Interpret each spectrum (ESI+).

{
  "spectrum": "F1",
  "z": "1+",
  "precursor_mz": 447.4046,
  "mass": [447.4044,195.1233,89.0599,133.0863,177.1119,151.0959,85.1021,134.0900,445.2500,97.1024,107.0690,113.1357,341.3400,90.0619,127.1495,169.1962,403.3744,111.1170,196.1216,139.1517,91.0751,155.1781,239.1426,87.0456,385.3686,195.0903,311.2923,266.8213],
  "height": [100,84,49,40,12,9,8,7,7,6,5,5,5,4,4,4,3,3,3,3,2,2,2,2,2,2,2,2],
  "ion": ["C26H55O5+ precursor","C8H19O5+","","","","C6H15O4+","C6H13+","","","","","","","","","C12H25+","","","","","","","","","","","",""]
}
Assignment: Likely formula C26H54O5 ([M+H]+, ion C26H55O5+). Estimated probability 0.95. tR 8.5 min.
Possible structures for C26H54O5 [M+H]+ (probability): 49% 2-[2-[2-(2-octadecoxyethoxy)ethoxy]ethoxy]ethanol, CCCCCCCCCCCCCCCCCCOCCOCCOCCOCCO; 51% not listed

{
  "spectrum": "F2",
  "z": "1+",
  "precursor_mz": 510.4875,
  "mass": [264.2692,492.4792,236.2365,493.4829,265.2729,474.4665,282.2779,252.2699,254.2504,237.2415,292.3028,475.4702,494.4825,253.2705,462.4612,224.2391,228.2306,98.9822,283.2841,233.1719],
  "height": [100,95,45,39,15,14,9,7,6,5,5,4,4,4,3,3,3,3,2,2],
  "ion": ["C18H34N+","C32H62NO2+ loss of H2O","","","","C32H60NO+ loss of 2 H2O","","C17H34N+","","","","","","","","","","","",""]
}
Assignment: Lipid: Cer 32:1;O2 (C32H63NO3, [M+H]+). Sum composition; the individual chains are not resolved. tR 9.3 min.

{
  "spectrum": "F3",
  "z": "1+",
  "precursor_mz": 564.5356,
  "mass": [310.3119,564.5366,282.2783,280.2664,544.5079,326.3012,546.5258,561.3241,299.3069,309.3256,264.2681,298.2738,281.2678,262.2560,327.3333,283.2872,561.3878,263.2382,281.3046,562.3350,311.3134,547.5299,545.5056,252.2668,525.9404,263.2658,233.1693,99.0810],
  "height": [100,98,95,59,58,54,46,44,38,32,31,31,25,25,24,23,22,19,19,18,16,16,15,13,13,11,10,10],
  "ion": ["C20H40NO+","C36H70NO3+ precursor","","","","","C36H68NO2+ loss of H2O","","","","C18H34N+","C18H36NO2+","","","","","","C18H31O+","","","","","","","","","","C6H11O+"]
}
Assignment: [M+H]+ of Cer 18:1;O2/18:1, C36H69NO3 (rule-based lipid annotation). tR 9.4 min.

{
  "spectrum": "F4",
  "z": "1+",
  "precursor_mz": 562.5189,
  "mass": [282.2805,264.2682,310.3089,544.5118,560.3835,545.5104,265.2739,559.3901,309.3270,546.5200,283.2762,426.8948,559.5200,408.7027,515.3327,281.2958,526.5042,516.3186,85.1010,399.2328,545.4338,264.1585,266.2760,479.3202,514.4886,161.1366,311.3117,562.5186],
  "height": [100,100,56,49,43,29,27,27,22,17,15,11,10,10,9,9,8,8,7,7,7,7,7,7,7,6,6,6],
  "ion": ["C18H36NO+","C18H34N+","","C36H66NO2+ loss of H2O","","","","","","","","","","","","","","","C6H13+","","","","","","","","","C36H68NO3+ precursor"]
}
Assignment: Fragments are those of a ceramide. Mass fits Cer 18:1;O2/18:2, C36H67NO3, as [M+H]+. tR 9.5 min.

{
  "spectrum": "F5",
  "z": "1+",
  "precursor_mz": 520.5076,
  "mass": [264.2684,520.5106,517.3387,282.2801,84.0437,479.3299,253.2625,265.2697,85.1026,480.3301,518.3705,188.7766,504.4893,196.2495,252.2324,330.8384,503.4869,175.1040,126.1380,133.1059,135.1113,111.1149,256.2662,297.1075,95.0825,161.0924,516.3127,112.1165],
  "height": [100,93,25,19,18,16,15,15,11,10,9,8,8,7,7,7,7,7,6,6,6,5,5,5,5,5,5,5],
  "ion": ["C18H34N+","C34H66NO2+ precursor","","C18H36NO+","C4H6NO+","","","","","","","","","","C16H30NO+","","","","","","","","","","","","",""]
}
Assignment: Tentative composition C34H66NO2+. Likely class: Sphingolipids. Estimated probability 0.89. tR 9.8 min.

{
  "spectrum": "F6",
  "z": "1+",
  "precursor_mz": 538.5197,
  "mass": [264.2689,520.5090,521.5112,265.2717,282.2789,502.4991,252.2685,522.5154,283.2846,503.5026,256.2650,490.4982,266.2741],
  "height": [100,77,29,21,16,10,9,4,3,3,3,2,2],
  "ion": ["C18H34N+","C34H66NO2+ loss of H2O","","","C18H36NO+","C34H64NO+ loss of 2 H2O","C17H34N+","","","","","",""]
}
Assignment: [M+H]+ of Cer 18:1;O2/16:0, C34H67NO3 (rule-based lipid annotation). Double-bond positions are not determined. tR 9.9 min.

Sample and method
Organism: Homo sapiens
Acquired on: maXis
Study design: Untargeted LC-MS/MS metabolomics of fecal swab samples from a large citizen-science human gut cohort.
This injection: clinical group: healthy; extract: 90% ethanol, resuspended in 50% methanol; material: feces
Title: AmericanGut3K dataset
MassIVE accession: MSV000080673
